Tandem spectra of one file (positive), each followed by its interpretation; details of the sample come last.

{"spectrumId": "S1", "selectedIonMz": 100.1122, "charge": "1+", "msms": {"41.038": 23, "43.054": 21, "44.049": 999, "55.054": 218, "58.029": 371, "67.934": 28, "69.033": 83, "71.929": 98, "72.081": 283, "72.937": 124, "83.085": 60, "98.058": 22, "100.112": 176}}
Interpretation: Ion C6H14N+, likely [M+H]+ of C6H13N; structure open.
Peak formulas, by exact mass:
- 44.049 = C2H6N+ loss of C4H8
- 55.054 = C4H7+ loss of C2H7N
- 72.081 = C4H10N+ loss of C2H4
- 83.085 = C6H11+ loss of NH3
- 100.112 = C6H14N+ precursor
Ranked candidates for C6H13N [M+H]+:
- CC1CCCCN1 (13%)
- Cyclohexylamine, NC1CCCCC1 (6%)
- 2,5-dimethylpyrrolidine, CC1CCC(C)N1 (3%)
- none of these (78%)

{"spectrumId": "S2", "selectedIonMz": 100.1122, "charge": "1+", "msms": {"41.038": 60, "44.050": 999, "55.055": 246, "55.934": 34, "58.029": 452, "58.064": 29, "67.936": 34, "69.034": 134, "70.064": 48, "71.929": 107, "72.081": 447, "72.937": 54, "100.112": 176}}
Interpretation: Ion C6H14N+, likely [M+H]+ of C6H13N; structure open.
Peak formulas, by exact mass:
- 41.038 = C3H5+ loss of C3H9N
- 44.050 = C2H6N+ loss of C4H8
- 55.055 = C4H7+ loss of C2H7N
- 70.064 = C4H8N+ loss of C2H6
- 72.081 = C4H10N+ loss of C2H4
- 100.112 = C6H14N+ precursor
Ranked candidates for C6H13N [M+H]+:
- CC1CCCCN1 (13%)
- Cyclohexylamine, NC1CCCCC1 (6%)
- 2,5-dimethylpyrrolidine, CC1CCC(C)N1 (3%)
- none of these (78%)

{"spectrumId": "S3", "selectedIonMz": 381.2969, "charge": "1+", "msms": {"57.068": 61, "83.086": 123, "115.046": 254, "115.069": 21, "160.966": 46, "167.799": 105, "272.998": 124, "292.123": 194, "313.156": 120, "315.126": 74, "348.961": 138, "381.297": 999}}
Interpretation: No confident match or formula.

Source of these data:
Species: Homo sapiens
Instrument: 6545 Q-TOF LC/MS
Study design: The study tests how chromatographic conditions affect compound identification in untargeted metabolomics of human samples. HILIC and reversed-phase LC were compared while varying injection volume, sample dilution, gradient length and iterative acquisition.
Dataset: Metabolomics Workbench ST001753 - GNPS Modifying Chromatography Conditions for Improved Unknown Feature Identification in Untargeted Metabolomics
